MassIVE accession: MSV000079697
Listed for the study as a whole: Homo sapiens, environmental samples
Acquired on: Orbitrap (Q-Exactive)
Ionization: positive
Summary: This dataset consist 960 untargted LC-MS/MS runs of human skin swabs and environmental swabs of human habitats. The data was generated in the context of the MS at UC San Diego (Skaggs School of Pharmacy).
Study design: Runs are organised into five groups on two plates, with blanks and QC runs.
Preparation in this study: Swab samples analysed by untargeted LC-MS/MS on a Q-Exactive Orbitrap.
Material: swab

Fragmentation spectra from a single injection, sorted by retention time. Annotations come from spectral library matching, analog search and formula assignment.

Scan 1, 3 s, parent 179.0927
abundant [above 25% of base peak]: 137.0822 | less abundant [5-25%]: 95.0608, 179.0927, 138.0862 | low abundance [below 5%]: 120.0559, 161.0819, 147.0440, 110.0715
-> The ion is C8H11N4O+.
Peak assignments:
95.0608 C5H7N2+ loss of C3H4N2O
137.0822 C6H9N4+ loss of C2H2O
179.0927 C8H11N4O+ precursor

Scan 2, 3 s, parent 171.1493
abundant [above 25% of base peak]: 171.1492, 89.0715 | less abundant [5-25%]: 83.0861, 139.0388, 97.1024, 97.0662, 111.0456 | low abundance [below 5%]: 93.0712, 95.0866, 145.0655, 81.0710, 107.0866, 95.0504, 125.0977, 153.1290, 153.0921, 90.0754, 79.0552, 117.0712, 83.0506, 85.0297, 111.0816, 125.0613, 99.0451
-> Likely formula C9H18N2O ([M+H]+, ion C9H19N2O+).
Peak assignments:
83.0861 C6H11+ loss of C3H8N2O
89.0715 C3H9N2O+ loss of C6H10
95.0866 C7H11+ loss of C2H8N2O
171.1492 C9H19N2O+ precursor
Candidates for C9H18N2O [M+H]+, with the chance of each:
3-Cyclohexyl-1,1-dimethylurea, CN(C)C(=O)NC1CCCCC1 (0.25)
1-Cyclohexyl-3-ethylurea, CCNC(=O)NC1CCCCC1 (0.05)
not listed (0.70)

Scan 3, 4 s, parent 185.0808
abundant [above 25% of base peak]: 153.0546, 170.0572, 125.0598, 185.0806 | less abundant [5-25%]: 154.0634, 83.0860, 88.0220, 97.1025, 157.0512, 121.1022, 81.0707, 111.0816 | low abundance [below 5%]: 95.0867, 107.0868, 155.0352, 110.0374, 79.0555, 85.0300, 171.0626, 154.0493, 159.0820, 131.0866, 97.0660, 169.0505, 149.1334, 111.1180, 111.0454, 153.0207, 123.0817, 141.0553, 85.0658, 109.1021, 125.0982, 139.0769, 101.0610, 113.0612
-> Likely formula C9H12O4 ([M+H]+, ion C9H13O4+). Class: Phenols.
Peak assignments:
81.0707 C6H9+
83.0860 C6H11+
125.0598 C7H9O2+ loss of C2H4O2
153.0546 C8H9O3+ loss of CH4O
154.0634 C8H10O3+•
170.0572 C8H10O4+•
185.0806 C9H13O4+ precursor

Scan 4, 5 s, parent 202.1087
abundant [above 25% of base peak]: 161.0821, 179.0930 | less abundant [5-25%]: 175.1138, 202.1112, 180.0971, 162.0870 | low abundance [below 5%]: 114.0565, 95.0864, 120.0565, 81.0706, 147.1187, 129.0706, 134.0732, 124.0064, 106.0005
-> The ion is C10H12N5+.
Peak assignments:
120.0565 C6H6N3+ loss of C4H6N2
161.0821 C8H9N4+ loss of C2H3N
202.1112 C10H12N5+ precursor

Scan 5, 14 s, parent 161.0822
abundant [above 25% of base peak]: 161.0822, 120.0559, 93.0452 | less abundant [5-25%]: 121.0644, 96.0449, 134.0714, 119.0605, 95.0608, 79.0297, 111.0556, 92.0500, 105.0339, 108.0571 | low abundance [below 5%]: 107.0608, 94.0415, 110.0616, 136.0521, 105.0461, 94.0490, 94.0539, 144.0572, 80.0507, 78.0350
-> The ion is C8H9N4+.
Peak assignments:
79.0297 C4H3N2+ loss of C4H6N2
92.0500 C6H6N+ loss of C2H3N3
93.0452 C5H5N2+ loss of C3H4N2
95.0608 C5H7N2+ loss of C3H2N2
107.0608 C6H7N2+ loss of C2H2N2
119.0605 C7H7N2+ loss of CH2N2
120.0559 C6H6N3+ loss of C2H3N
121.0644 C6H7N3+•
134.0714 C7H8N3+ loss of HCN
161.0822 C8H9N4+ precursor

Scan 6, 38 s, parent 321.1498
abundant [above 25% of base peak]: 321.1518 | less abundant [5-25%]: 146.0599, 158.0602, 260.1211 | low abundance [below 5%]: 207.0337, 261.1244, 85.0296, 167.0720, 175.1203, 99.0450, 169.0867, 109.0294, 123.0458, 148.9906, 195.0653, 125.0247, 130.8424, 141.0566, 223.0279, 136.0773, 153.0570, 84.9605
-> No confident match or formula.

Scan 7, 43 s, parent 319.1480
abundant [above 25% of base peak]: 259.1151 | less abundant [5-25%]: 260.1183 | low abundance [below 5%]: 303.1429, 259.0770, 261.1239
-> No annotation.

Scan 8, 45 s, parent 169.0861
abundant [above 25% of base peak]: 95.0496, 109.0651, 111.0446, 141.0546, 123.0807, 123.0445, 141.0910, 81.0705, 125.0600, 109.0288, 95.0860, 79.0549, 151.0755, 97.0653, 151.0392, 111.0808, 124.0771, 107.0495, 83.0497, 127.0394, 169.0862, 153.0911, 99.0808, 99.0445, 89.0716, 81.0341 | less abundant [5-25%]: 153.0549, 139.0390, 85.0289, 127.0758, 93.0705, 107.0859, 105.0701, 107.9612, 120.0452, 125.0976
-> The ion is C9H13O3+.
Peak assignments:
79.0549 C6H7+ loss of C3H6O3
81.0341 C5H5O+ loss of C4H8O2
81.0705 C6H9+ loss of C3H4O3
83.0497 C5H7O+ loss of C4H6O2
85.0289 C4H5O2+ loss of C5H8O
93.0705 C7H9+ loss of C2H4O3
95.0496 C6H7O+ loss of C3H6O2
95.0860 C7H11+ loss of C2H2O3
97.0653 C6H9O+ loss of C3H4O2
99.0445 C5H7O2+ loss of C4H6O
99.0808 C6H11O+ loss of C3H2O2
105.0701 C8H9+ loss of CH2O2 + H2O
107.0495 C7H7O+ loss of C2H6O2
107.0859 C8H11+ loss of CH2O3
109.0288 C6H5O2+ loss of C3H8O
109.0651 C7H9O+ loss of C2H4O2
111.0446 C6H7O2+ loss of C3H6O
111.0808 C7H11O+ loss of C2H2O2
123.0445 C7H7O2+ loss of C2H6O
123.0807 C8H11O+ loss of CH2O2
125.0600 C7H9O2+ loss of C2H4O
127.0394 C6H7O3+ loss of C3H6
127.0758 C7H11O2+ loss of C2H2O
139.0390 C7H7O3+ loss of C2H6
141.0546 C7H9O3+ loss of C2H4
141.0910 C8H13O2+ loss of CO
151.0755 C9H11O2+ loss of H2O
153.0549 C8H9O3+ loss of CH4
169.0862 C9H13O3+ precursor

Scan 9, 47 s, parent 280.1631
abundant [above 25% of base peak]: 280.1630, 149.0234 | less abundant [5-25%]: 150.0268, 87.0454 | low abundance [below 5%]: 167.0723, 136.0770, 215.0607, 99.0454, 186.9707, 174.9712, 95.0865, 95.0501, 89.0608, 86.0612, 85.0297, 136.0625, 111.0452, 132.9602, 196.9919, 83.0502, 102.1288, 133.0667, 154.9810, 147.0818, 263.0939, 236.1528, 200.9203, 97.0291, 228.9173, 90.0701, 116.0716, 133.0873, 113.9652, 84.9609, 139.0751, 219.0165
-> No confident match or formula.

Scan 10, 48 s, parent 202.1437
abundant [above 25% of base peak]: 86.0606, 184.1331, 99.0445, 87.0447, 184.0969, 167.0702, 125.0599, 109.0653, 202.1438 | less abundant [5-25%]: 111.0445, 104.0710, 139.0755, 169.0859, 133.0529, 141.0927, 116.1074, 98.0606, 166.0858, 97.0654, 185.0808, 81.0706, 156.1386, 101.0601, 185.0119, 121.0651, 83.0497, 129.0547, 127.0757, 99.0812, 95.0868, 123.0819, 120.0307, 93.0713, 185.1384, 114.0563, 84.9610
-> Likely formula C10H19NO3 ([M+H]+, ion C10H20NO3+).
Peak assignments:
81.0706 C6H9+
83.0497 C5H7O+
86.0606 C4H8NO+
87.0447 C4H7O2+
97.0654 C6H9O+
98.0606 C5H8NO+
99.0445 C5H7O2+
99.0812 C6H11O+
101.0601 C5H9O2+
104.0710 C4H10NO2+ loss of C6H10O
109.0653 C7H9O+ loss of C3H11NO2
111.0445 C6H7O2+ loss of C4H13NO
116.1074 C6H14NO+ loss of C4H6O2
121.0651 C8H9O+ loss of C2H11NO2
125.0599 C7H9O2+ loss of C3H11NO
127.0757 C7H11O2+ loss of C3H9NO
129.0547 C6H9O3+ loss of C4H11N
139.0755 C8H11O2+ loss of C2H9NO
156.1386 C9H18NO+ loss of CH2O2
184.1331 C10H18NO2+ loss of H2O
202.1438 C10H20NO3+ precursor

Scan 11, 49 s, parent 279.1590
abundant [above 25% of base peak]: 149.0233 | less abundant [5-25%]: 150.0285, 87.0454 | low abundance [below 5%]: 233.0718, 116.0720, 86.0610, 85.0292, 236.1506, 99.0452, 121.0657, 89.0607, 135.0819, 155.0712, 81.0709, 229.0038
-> Likely formula C16H22O4 ([M+H]+, ion C16H23O4+). Class: Benzene and substituted derivatives.
Peak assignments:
149.0233 C8H5O3+
Candidates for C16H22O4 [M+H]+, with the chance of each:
Diisobutyl phthalate, CC(C)COC(=O)c1ccccc1C(=O)OCC(C)C (0.07)
Octyl hydrogen phthalate, CCCCCCCCOC(=O)c1ccccc1C(=O)O (0.05)
Dibutyl phthalate, CCCCOC(=O)c1ccccc1C(=O)OCCCC (0.04)
not listed (0.84)

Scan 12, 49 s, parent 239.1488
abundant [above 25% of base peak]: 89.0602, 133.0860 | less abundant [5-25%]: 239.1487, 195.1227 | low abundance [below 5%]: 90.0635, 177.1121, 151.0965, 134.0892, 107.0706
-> The ion is C10H23O6+. Class: Organooxygen compounds. Possibly formed in the source.
Peak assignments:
89.0602 C4H9O2+
177.1121 C8H17O4+ loss of C2H6O2
195.1227 C8H19O5+ loss of C2H4O
239.1487 C10H23O6+ precursor

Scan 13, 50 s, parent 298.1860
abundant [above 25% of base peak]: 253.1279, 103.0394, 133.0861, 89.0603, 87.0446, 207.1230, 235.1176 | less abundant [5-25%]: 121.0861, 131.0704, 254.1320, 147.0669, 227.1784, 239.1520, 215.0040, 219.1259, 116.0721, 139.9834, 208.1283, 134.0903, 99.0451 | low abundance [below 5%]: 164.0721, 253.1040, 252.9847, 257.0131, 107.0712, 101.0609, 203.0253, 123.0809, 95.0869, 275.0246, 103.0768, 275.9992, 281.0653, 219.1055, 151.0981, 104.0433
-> Likely formula C12H24O7 ([M+NH4]+, ion C12H28NO7+). Class: Carboxylic acids and derivatives.
Peak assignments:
87.0446 C4H7O2+
89.0603 C4H9O2+
99.0451 C5H7O2+
103.0394 C4H7O3+
121.0861 C5H13O3+
131.0704 C6H11O3+
207.1230 C9H19O5+ loss of C3H9NO2
235.1176 C10H19O6+ loss of C2H9NO
253.1279 C10H21O7+ loss of C2H7N
Candidates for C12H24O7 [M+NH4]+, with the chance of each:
CCOC(=O)COCCOCCOCCOCCO (0.48)
not listed (0.52)

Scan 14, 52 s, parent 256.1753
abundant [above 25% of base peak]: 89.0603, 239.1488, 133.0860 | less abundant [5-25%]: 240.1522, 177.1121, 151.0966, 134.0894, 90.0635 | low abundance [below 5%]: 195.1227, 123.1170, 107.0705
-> [M+NH4]+ of C10H22O6: pentaethylene glycol, OCCOCCOCCOCCOCCO. Class: Organooxygen compounds.
Peak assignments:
89.0603 C4H9O2+ (*CCOCCO)
151.0966 C6H15O4+ (*OCCOCCOCCO)
177.1121 C8H17O4+ (*CCOCCOCCOCCO)
195.1227 C8H19O5+ (*OCCOCCOCCOCCO)
239.1488 C10H23O6+ loss of NH3
Candidates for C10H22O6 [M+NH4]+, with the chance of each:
pentaethylene glycol, OCCOCCOCCOCCOCCO (0.91)
not listed (0.09)

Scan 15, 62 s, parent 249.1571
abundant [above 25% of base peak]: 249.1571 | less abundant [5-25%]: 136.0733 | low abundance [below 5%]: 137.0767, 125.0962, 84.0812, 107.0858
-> The ion is C12H22N2NaO2+.
Peak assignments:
84.0812 C5H10N+
107.0858 C8H11+
125.0962 C8H13O+
136.0733 C6H11NNaO+
249.1571 C12H22N2NaO2+ precursor

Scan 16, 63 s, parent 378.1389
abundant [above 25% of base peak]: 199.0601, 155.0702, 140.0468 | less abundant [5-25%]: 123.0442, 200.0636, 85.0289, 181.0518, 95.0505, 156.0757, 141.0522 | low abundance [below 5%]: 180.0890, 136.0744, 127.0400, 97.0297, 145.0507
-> [M+NH4]+ of C15H20O10: Glucosyringic acid, COc1cc(C(=O)O)cc(OC)c1OC1OC(CO)C(O)C(O)C1O, or an isomer much like it. Class: Tannins.
Peak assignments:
85.0289 C4H5O2+
123.0442 C7H7O2+
140.0468 C7H8O3+•
155.0702 C8H11O3+
181.0518 C12H7NO+•
199.0601 C9H11O5+
Candidates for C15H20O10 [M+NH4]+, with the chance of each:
Glucosyringic acid, COc1cc(C(=O)O)cc(OC)c1OC1OC(CO)C(O)C(O)C1O (0.40)
Benzoic acid + 1O, 2MeO, O-Hex, COc1cc(C(=O)OC2OC(CO)C(O)C(O)C2O)cc(OC)c1O (0.12)
not listed (0.48)

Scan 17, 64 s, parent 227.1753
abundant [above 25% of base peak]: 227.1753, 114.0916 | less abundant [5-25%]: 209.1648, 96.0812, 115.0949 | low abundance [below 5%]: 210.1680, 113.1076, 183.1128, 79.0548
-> The ion is C12H23N2O2+.
Peak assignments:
96.0812 C6H10N+
114.0916 C6H12NO+
209.1648 C12H21N2O+ loss of H2O
227.1753 C12H23N2O2+ precursor

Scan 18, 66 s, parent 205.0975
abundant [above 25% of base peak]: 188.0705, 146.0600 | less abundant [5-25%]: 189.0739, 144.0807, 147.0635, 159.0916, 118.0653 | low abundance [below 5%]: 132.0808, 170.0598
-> Tryptophan, C11H12N2O2, [M+H]+, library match (level 2). SMILES NC(Cc1c[nH]c2ccccc12)C(=O)O The spectrum does not separate it from O=C(O)CNCc1c[nH]c2ccccc12. (Organoheterocyclic compounds > Indoles and derivatives).
Peak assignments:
118.0653 C8H8N+ loss of C3H5NO2
132.0808 C9H10N+ loss of C2H3NO2
144.0807 C10H10N+ loss of CH3NO2
146.0600 C9H8NO+ loss of C2H5NO
159.0916 C10H11N2+ loss of CH2O2
170.0598 C11H8NO+ loss of H2O + NH3
188.0705 C11H10NO2+ loss of NH3
